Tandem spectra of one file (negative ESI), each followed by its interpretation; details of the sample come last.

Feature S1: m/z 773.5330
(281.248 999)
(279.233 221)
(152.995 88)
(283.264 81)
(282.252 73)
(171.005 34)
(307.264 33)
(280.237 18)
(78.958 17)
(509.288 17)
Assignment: Fragments are those of a phosphatidylglycerol (or its isomer BMP). Mass fits PG 18:1_18:1, C42H79O10P, as [M-H]-. Retention time: 8.2 min. Collision energy 30.
Assigned peaks: 152.995 C3H6O5P- | 279.233 C18H31O2- | 281.248 C18H33O2- | 283.264 C18H35O2-

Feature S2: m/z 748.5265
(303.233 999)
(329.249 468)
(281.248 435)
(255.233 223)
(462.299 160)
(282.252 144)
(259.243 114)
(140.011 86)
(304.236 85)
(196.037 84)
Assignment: C43H75NO7P-; most likely C43H76NO7P as [M-H]-. No structure assigned. Likely class: Glycerophospholipids. Retention time: 8.2 min. Collision energy 30.
Assigned peaks: 196.037 C5H11NO5P- | 255.233 C16H31O2- | 259.243 C19H31- | 281.248 C18H33O2- | 303.233 C20H31O2- | 329.249 C22H33O2- | 462.299 C23H45NO6P-

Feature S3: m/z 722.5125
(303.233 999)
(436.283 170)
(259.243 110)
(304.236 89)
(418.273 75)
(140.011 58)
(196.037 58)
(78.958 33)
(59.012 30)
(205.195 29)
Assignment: C41H73NO7P-; most likely C41H74NO7P as [M-H]-. No structure assigned. Likely class: Glycerophospholipids. Retention time: 8.2 min. Collision energy 30.
Assigned peaks: 196.037 C5H11NO5P- | 259.243 C19H31- | 303.233 C20H31O2- | 418.273 C21H41NO5P- | 436.283 C21H43NO6P-

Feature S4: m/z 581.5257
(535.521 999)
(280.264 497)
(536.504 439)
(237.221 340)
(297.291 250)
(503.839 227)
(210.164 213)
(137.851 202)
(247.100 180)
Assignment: Composition C35H69N2O4-; not identified further. Retention time: 8.3 min. Collision energy 30.
Assigned peaks: 237.221 C16H29O- | 280.264 C18H34NO- | 297.291 C18H37N2O- | 535.521 C34H67N2O2- | 536.504 C34H66NO3-

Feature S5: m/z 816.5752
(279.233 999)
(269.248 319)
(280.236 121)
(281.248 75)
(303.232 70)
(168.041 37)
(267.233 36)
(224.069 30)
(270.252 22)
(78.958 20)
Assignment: Best ion formula, uncertain: C44H83NO10P-. Retention time: 8.3 min. Collision energy 30.
Assigned peaks: 269.248 C17H33O2- | 279.233 C18H31O2- | 281.248 C18H33O2- | 303.232 C20H31O2-

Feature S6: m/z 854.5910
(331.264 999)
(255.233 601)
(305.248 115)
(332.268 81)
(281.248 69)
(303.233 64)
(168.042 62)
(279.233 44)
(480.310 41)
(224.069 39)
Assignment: C47H85NO10P-; most likely C46H84NO8P as [M+HCOO]-. No structure assigned. Likely class: Glycerophospholipids. Retention time: 8.3 min. Collision energy 30.
Assigned peaks: 168.042 C4H11NO4P- | 255.233 C16H31O2- | 279.233 C18H31O2- | 281.248 C18H33O2- | 303.233 C20H31O2- | 305.248 C20H33O2- | 331.264 C22H35O2- | 480.310 C23H47NO7P-

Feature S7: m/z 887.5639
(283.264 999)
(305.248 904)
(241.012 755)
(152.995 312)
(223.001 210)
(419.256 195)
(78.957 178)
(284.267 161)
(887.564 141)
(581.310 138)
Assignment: Lipid: PI 18:0_20:3 (C47H85O13P, [M-H]-). Chain lengths come from the fragments; sn-positions and double-bond positions are open. Retention time: 8.5 min. Collision energy 30.
Assigned peaks: 152.995 C3H6O5P- | 223.001 C6H8O7P- | 241.012 C6H10O8P- | 283.264 C18H35O2- | 305.248 C20H33O2- | 419.256 C21H40O6P- | 581.310 C27H50O11P- | 887.564 C47H84O13P- precursor

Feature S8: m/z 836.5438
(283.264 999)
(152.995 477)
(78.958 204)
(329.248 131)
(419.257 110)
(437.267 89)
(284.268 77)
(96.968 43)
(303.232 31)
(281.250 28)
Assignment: Composition C46H79NO10P-; not identified further. Likely class: Glycerophospholipids. Retention time: 8.6 min. Collision energy 30.
Assigned peaks: 152.995 C3H6O5P- | 283.264 C18H35O2- | 329.248 C22H33O2-

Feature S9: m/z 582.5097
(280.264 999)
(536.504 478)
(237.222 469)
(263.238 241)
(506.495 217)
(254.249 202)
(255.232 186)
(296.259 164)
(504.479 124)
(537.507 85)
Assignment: Composition C35H68NO5-; not identified further. Likely class: Sphingolipids. Retention time: 8.7 min. Collision energy 30.
Assigned peaks: 237.222 C16H29O- | 254.249 C16H32NO- | 255.232 C16H31O2- | 263.238 C18H31O- | 280.264 C18H34NO- | 296.259 C18H34NO2- | 504.479 C33H62NO2- | 506.495 C33H64NO2- | 536.504 C34H66NO3-

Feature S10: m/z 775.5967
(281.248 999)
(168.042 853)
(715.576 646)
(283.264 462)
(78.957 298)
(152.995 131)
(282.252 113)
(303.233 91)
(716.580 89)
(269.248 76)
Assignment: Fragments are those of a sphingomyelin. Mass fits SM 36:1;O2, C41H83N2O6P, as [M+HCOO]-. Retention time: 8.7 min. Collision energy 30.
Assigned peaks: 168.042 C4H11NO4P- | 269.248 C17H33O2- | 281.248 C18H33O2- | 283.264 C18H35O2- | 303.233 C20H31O2- | 715.576 C40H80N2O6P-

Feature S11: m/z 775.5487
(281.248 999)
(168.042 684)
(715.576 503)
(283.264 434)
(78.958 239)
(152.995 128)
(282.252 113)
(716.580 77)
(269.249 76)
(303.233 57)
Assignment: phosphatidylglycerol (or its isomer BMP); PG 18:0_18:1; C42H81O10P; [M-H]-. Retention time: 8.8 min. Collision energy 30.
Assigned peaks: 152.995 C3H6O5P- | 168.042 C8H8O4-• | 269.249 C17H33O2- | 281.248 C18H33O2- | 283.264 C18H35O2- | 303.233 C20H31O2-

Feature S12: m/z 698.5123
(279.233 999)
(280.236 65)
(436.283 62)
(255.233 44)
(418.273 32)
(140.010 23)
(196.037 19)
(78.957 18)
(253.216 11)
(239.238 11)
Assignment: C39H73NO7P-; most likely C39H74NO7P as [M-H]-. No structure assigned. Likely class: Glycerophospholipids. Retention time: 8.9 min. Collision energy 30.
Assigned peaks: 255.233 C16H31O2- | 279.233 C18H31O2- | 436.283 C21H43NO6P-

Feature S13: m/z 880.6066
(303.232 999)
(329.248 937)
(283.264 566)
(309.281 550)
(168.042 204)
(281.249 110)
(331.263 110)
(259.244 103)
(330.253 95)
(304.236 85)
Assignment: C49H87NO10P-; most likely C48H86NO8P as [M+HCOO]-. No structure assigned. Likely class: Glycerophospholipids. Retention time: 8.9 min. Collision energy 30.
Assigned peaks: 168.042 C8H8O4-• | 259.244 C19H31- | 281.249 C18H33O2- | 283.264 C18H35O2- | 303.232 C20H31O2- | 309.281 C20H37O2- | 329.248 C22H33O2- | 331.263 C22H35O2-

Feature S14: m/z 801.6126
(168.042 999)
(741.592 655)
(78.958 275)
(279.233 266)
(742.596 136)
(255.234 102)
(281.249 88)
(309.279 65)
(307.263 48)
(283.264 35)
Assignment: Level 3: SM 38:2;O2 | C43H85N2O6P | [M+HCOO]-. Retention time: 9.0 min. Collision energy 30.
Assigned peaks: 168.042 C4H11NO4P- | 279.233 C18H31O2- | 281.249 C18H33O2- | 307.263 C20H35O2- | 309.279 C20H37O2- | 741.592 C42H82N2O6P-

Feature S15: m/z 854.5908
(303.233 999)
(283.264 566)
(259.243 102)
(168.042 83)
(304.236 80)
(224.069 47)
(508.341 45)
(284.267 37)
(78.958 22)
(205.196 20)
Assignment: Lipid PC 38:4 (C46H84NO8P, [M+HCOO]-); chains and positions are not fixed. Retention time: 9.0 min. Collision energy 30.
Assigned peaks: 168.042 C4H11NO4P- | 224.069 C7H15NO5P- | 259.243 C19H31- | 283.264 C18H35O2- | 303.233 C20H31O2- | 508.341 C25H51NO7P-

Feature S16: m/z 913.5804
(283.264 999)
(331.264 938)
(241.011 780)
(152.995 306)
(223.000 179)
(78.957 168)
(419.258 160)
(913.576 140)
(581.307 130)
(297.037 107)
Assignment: Level 3: PI 18:0_22:4 | C49H87O13P | [M-H]-. Retention time: 9.1 min. Collision energy 30.
Assigned peaks: 223.000 C6H8O7P- | 241.011 C6H10O8P- | 283.264 C18H35O2- | 297.037 C9H14O9P- | 331.264 C22H35O2- | 419.258 C28H35O3- | 581.307 C27H50O11P- | 913.576 C49H86O13P- precursor

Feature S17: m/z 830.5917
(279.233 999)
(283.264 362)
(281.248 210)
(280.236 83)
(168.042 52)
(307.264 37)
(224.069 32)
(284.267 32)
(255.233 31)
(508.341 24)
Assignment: C45H85NO10P-; most likely C44H84NO8P as [M+HCOO]-. No structure assigned. Likely class: Glycerophospholipids. Retention time: 9.3 min. Collision energy 30.
Assigned peaks: 168.042 C4H11NO4P- | 279.233 C18H31O2- | 281.248 C18H33O2- | 283.264 C18H35O2-

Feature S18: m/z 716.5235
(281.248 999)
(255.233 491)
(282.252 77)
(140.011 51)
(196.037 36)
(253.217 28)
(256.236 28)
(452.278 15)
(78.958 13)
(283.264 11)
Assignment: Fragments are those of a phosphatidylethanolamine. Mass fits PE 16:0_18:1, C39H76NO8P, as [M-H]-. Retention time: 9.6 min. Collision energy 30.
Assigned peaks: 255.233 C16H31O2- | 281.248 C18H33O2-

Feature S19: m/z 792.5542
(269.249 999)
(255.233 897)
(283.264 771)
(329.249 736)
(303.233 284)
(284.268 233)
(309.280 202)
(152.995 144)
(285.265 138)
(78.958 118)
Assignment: Lipid: PE 18:0_22:5 (C45H80NO8P, [M-H]-). Retention time: 9.6 min. Collision energy 30.
Assigned peaks: 152.995 C3H6O5P- | 255.233 C16H31O2- | 269.249 C17H33O2- | 283.264 C18H35O2- | 303.233 C20H31O2- | 309.280 C20H37O2- | 329.249 C22H33O2-

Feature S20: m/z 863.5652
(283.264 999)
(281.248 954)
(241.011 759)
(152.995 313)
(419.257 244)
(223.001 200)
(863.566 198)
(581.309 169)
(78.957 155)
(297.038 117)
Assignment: Head-group and chain ions give phosphatidylinositol: PI 18:0_18:1, C45H85O13P, [M-H]-. Retention time: 9.8 min. Collision energy 30.
Assigned peaks: 152.995 C3H6O5P- | 223.001 C6H8O7P- | 241.011 C6H10O8P- | 281.248 C18H33O2- | 283.264 C18H35O2- | 297.038 C9H14O9P- | 419.257 C21H40O6P- | 581.309 C27H50O11P- | 863.566 C45H84O13P- precursor

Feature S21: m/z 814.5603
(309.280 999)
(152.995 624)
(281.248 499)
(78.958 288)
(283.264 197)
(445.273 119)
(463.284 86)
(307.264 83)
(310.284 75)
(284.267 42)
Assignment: Composition C44H81NO10P-; not identified further. Likely class: Glycerophospholipids. Retention time: 9.9 min. Collision energy 30.
Assigned peaks: 152.995 C3H6O5P- | 281.248 C18H33O2- | 283.264 C18H35O2- | 307.264 C20H35O2- | 309.280 C20H37O2- | 463.284 C23H44O7P-

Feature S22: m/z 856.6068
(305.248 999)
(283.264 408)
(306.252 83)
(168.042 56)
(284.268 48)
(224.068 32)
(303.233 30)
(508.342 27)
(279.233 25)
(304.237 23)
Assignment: C47H87NO10P-; most likely C46H86NO8P as [M+HCOO]-. No structure assigned. Likely class: Glycerophospholipids. Retention time: 10.1 min. Collision energy 30.
Assigned peaks: 168.042 C4H11NO4P- | 283.264 C18H35O2- | 305.248 C20H33O2-

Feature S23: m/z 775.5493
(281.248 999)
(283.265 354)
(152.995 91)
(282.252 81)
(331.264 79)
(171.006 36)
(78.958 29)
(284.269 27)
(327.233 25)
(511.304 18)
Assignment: Level 3: PG 18:0_18:1 | C42H81O10P | [M-H]-. Retention time: 10.2 min. Collision energy 30.
Assigned peaks: 152.995 C3H6O5P- | 281.248 C18H33O2- | 283.265 C18H35O2- | 331.264 C22H35O2-

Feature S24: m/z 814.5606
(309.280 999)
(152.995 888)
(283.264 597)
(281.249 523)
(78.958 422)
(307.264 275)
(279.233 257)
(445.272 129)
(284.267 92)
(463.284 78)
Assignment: Composition C44H81NO10P-; not identified further. Likely class: Glycerophospholipids. Retention time: 10.3 min. Collision energy 30.
Assigned peaks: 152.995 C3H6O5P- | 279.233 C18H31O2- | 281.249 C18H33O2- | 283.264 C18H35O2- | 307.264 C20H35O2- | 309.280 C20H37O2- | 445.272 C23H42O6P- | 463.284 C23H44O7P-

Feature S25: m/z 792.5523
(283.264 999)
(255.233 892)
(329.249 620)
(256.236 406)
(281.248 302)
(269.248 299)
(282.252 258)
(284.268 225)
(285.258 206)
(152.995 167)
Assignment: Level 3: PE 18:0_22:5 | C45H80NO8P | [M-H]-. Retention time: 10.6 min. Collision energy 30.
Assigned peaks: 152.995 C3H6O5P- | 255.233 C16H31O2- | 269.248 C17H33O2- | 281.248 C18H33O2- | 283.264 C18H35O2- | 285.258 C21H33- | 329.249 C22H33O2-

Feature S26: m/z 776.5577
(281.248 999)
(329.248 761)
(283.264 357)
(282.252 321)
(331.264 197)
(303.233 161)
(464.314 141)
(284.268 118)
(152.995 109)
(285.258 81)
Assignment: C45H79NO7P-; most likely C45H80NO7P as [M-H]-. No structure assigned. Likely class: Glycerophospholipids. Retention time: 10.6 min. Collision energy 30.
Assigned peaks: 152.995 C3H6O5P- | 281.248 C18H33O2- | 283.264 C18H35O2- | 285.258 C21H33- | 303.233 C20H31O2- | 329.248 C22H33O2- | 331.264 C22H35O2- | 464.314 C23H47NO6P-

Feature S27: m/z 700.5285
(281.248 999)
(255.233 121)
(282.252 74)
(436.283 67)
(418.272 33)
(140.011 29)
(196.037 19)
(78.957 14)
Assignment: C39H75NO7P-; most likely C39H76NO7P as [M-H]-. No structure assigned. Likely class: Glycerophospholipids. Retention time: 10.8 min. Collision energy 30.
Assigned peaks: 255.233 C16H31O2- | 281.248 C18H33O2- | 436.283 C21H43NO6P-

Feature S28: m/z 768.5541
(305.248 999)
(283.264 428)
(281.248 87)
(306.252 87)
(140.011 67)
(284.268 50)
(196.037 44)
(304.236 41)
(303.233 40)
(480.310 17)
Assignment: Fragments are those of a phosphatidylethanolamine. Mass fits PE 18:0_20:3, C43H80NO8P, as [M-H]-. Retention time: 10.8 min. Collision energy 30.
Assigned peaks: 196.037 C5H11NO5P- | 281.248 C18H33O2- | 283.264 C18H35O2- | 305.248 C20H33O2-

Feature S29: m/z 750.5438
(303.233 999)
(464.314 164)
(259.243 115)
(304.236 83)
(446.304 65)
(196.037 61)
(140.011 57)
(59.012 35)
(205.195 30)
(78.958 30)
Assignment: C43H77NO7P-; most likely C43H78NO7P as [M-H]-. No structure assigned. Likely class: Glycerophospholipids. Retention time: 10.8 min. Collision energy 30.
Assigned peaks: 196.037 C5H11NO5P- | 259.243 C19H31- | 303.233 C20H31O2- | 446.304 C23H45NO5P- | 464.314 C23H47NO6P-

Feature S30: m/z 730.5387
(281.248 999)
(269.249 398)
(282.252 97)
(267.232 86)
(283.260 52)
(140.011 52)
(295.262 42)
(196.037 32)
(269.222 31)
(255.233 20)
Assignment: Lipid: PE 17:0_18:1 (C40H78NO8P, [M-H]-). Retention time: 10.9 min. Collision energy 30.
Assigned peaks: 267.232 C17H31O2- | 269.249 C17H33O2- | 281.248 C18H33O2-

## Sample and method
Species: Homo sapiens
Acquired on: Thermo LTQ XL
Preparation in this study: Tissue homogenized in 80% methanol, then dichloromethane/methanol (3:1) for lipids; dried extract. UPLC on C18 (50 x 2.1 mm, 1.7 um) with HRMS on Thermo LTQ XL, positive and negative modes.
Material: lung tissue
Method: reversed phase C18 UPLC, LTQ XL
Sample: chromatography: Reversed phase; ACQUITY UPLC BEH C18 (50 x 2.1mm,1.7um)
Title: Tissue Lipidomic Profiling for Detection of Non-Small Cell Lung Cancer
Accession: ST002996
